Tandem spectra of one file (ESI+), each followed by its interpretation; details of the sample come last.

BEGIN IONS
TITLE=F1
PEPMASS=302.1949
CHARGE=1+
284.185 13 C15H26NO4+
252.161 21
227.151 8
227.117 8
226.144 34 C12H20NO3+
226.108 5
208.139 8
201.102 7
200.091 100 C9H14NO4+
184.070 6
182.084 5
172.093 10
166.121 5
163.085 5
156.069 5
152.139 12
140.072 6
136.079 6
130.048 30
122.102 8
112.073 7
110.067 7
END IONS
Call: Composition C15H28NO5+; not identified further. Eluted at 214 s.

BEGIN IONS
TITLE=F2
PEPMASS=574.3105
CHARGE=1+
574.311 13 precursor
572.317 3
558.319 4
556.290 4
517.254 5
516.241 18
515.238 81 C23H41NaO9P+
392.250 9
391.247 35 C23H35O5+
269.106 2
258.110 6
253.092 2
185.076 12
184.072 100
181.027 3
176.991 5 C3H7NaO5P+
157.101 3
146.983 5 C4H4O4P+
124.997 2
105.107 8
104.106 30 C5H14NO+
86.097 6 C5H12N+
END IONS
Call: Composition C26H50NNaO9P+; not identified further. Eluted at 289 s.

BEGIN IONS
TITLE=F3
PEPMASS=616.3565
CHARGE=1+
616.362 14 precursor
559.300 6 C26H49NaO9P+
558.291 11
557.286 37
478.320 4
441.237 7 C21H39NaO6P+
435.298 7
434.295 25
433.291 100
412.311 4
411.313 14
367.286 4
341.300 2
319.224 4
301.040 2
283.961 2
239.237 4
185.075 4
184.072 44
146.981 28 C2H5NaO4P+
99.044 4 C5H7O2+
END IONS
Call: Lipid PC 21:1;O (C29H56NO9P, [M+Na]+); chains and positions are not fixed. Eluted at 420 s.

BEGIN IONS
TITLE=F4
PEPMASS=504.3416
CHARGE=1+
504.337 4 precursor
447.270 3
446.277 11
446.231 2
445.266 66 C21H43NaO6P+
444.242 3
443.254 20
240.096 2
186.078 3
185.078 8
184.073 100
146.982 4 C2H5NaO4P+
137.047 5
125.000 7
104.107 22 C5H14NO+
86.095 4
END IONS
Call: Composition C24H52NNaO6P+; not identified further. Eluted at 408 s.

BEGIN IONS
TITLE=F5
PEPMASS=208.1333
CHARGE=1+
208.133 99 precursor
190.120 7
169.038 3
164.070 13 C9H10NO2+
162.124 4
152.066 15
151.062 100 C8H9NO2+•
134.095 7 C9H12N+
120.080 13 C8H10N+
107.070 5
106.061 6
95.049 8 C6H7O+
92.050 11 C6H6N+
77.057 3
END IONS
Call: Composition C12H18NO2+; not identified further. Eluted at 153 s.

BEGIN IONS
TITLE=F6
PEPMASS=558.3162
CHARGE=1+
542.324 4
500.240 4
499.249 15
373.236 5 C23H33O4+
267.098 4
243.041 3
223.146 5
187.108 3
184.072 100
170.037 3
146.979 6
140.019 3
104.108 21
END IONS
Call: Composition C26H50NNaO8P+; not identified further. Eluted at 318 s.

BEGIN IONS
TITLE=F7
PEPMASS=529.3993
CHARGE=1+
529.400 100 precursor
489.357 3
488.355 20
487.353 42 C29H47N2O4+
429.282 1
418.283 2
414.313 4 C30H40N+
413.315 12 C26H41N2O2+
400.282 3 C25H38NO3+
377.289 4
376.283 13 C23H38NO3+
375.157 2
359.272 3
358.272 11 C23H36NO2+
356.244 2
340.264 6 C23H34NO+
271.206 2
212.131 2
184.074 2
176.100 2
154.124 3
112.112 11 C7H14N+
END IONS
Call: C32H53N2O4, seen as [M]+; assigned to Rocuronium, C=CC[N+]1(C2CC3C4CCC5CC(O)C(N6CCOCC6)CC5(C)C4CCC3(C)C2OC(C)=O)CCCC1. Eluted at 198 s.
Ranked candidates for C32H53N2O4 [M]+: Rocuronium, C=CC[N+]1(C2CC3C4CCC5CC(O)C(N6CCOCC6)CC5(C)C4CCC3(C)C2OC(C)=O)CCCC1, p=0.91 | not listed, p=0.09

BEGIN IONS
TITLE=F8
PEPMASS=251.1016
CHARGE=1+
175.059 6
174.054 31 C10H8NO2+
147.063 10
146.059 100 C9H8NO+
136.073 6
132.042 13
128.048 3
120.044 10 C7H6NO+
118.064 10 C8H8N+
113.022 8 C5H5O3+
104.051 4
102.054 6 C4H8NO2+
94.064 6 C6H8N+
91.054 4
END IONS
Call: [M+H]+ of C12H14N2O4: 2-acetamido-4-(2-aminophenyl)-4-oxobutanoic acid, CC(=O)NC(CC(=O)c1ccccc1N)C(=O)O, or an isomer much like it. Class: Organooxygen compounds. Eluted at 194 s.
Ranked candidates for C12H14N2O4 [M+H]+: 2-acetamido-4-(2-aminophenyl)-4-oxobutanoic acid, CC(=O)NC(CC(=O)c1ccccc1N)C(=O)O, p=0.41 | not listed, p=0.59

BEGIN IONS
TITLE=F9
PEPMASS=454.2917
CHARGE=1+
315.281 2
314.276 19
313.273 100 C19H37O3+
283.283 5
282.278 22 C18H36NO+
239.236 3
184.072 20
155.011 2
124.999 2
95.083 2
86.095 2
END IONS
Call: Composition C21H45NO7P+; not identified further. Eluted at 385 s.

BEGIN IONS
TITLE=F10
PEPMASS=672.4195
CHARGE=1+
672.421 15 precursor
615.354 3
614.348 14
613.345 48 C30H55NaO9P+
491.362 7
490.357 32
489.353 100
467.372 9 C28H51O5+
357.106 3
185.077 3
184.073 42
173.116 2
146.981 25 C2H5NaO4P+
109.101 3
86.097 3
END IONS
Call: Lipid PC 25:1;O (C33H64NO9P, [M+Na]+); chains and positions are not fixed. Eluted at 463 s.

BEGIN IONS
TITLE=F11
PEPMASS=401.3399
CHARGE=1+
401.341 100 precursor
383.330 50 C27H43O+
366.321 9
365.320 27 C27H41+
253.197 11
229.160 12
219.210 11 C16H27+
215.142 11 C15H19O+
175.111 41 C12H15O+
173.131 15 C13H17+
163.112 12 C11H15O+
161.096 9 C11H13O+
159.117 24
157.102 14
149.098 10
147.115 10
145.101 12 C11H13+
133.101 15 C10H13+
123.116 10 C9H15+
109.100 11 C8H13+
107.085 14 C8H11+
95.085 20 C7H11+
END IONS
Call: Likely formula C27H44O2 ([M+H]+, ion C27H45O2+). Eluted at 528 s.
Ranked candidates for C27H44O2 [M+H]+: 7-Oxocholesterol, CC(C)CCCC(C)C1CCC2C3C(=O)C=C4CC(O)CCC4(C)C3CCC12C, p=0.30 | CC(C)CCCC(C)C1CCC2C3C(C=O)=C4CC(O)CCC4(C)C3CCC12C, p=0.05 | alfacalcidol, C=C1C(=CC=C2CCCC3(C)C2CCC3C(C)CCCC(C)C)CC(O)CC1O, p=0.05 | not listed, p=0.60

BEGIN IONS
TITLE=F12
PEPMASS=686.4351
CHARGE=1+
686.434 12 precursor
629.373 2
628.366 10
627.362 36 C31H57NaO9P+
505.371 4
504.373 20
503.370 64
481.388 6 C29H53O5+
185.076 4
184.073 100
146.981 17 C2H5NaO4P+
86.097 3
END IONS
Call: Composition C34H66NNaO9P+; not identified further. Class: Glycerophospholipids. Eluted at 494 s.

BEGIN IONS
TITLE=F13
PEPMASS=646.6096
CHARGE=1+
628.600 5 C42H78NO2+
282.278 15 C18H36NO+
280.260 17
265.270 14
264.268 47 C18H34N+
263.245 9
262.252 100 C18H32N+
250.255 8
END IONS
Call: [M+H]+ of Cer 42:3;O2, C42H79NO3 (rule-based lipid annotation). Eluted at 719 s.

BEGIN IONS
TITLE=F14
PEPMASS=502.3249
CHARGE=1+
502.323 6 precursor
478.330 4
446.270 19
445.268 100 C21H43NaO6P+
444.255 16
443.252 71 C21H41NaO6P+
401.237 2
313.269 2
216.978 4
184.073 93
146.980 10 C2H5NaO4P+
137.044 8
125.000 4
104.108 36 C5H14NO+
86.098 3
END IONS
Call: Composition C24H50NNaO6P+; not identified further. Eluted at 407 s.

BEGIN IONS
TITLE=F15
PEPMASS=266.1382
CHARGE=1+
266.139 14 precursor
169.069 13
168.065 100 C8H10NO3+
167.050 3
163.104 3
154.046 3
150.055 12 C8H8NO2+
149.046 17 C8H7NO2+•
145.106 3
137.044 3
134.060 2
123.067 6
122.060 6 C7H8NO+
120.042 4
96.047 2
END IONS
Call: Composition C14H20NO4+; not identified further. Eluted at 179 s.

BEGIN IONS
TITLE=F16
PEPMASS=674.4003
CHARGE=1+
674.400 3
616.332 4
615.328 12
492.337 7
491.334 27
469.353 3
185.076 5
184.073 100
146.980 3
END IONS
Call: Composition C32H62NNaO10P+; not identified further. Eluted at 477 s.

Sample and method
Source: Homo sapiens
Acquired on: maXis
Material: plasma
Dataset: S aureus infection biomarkers
Repository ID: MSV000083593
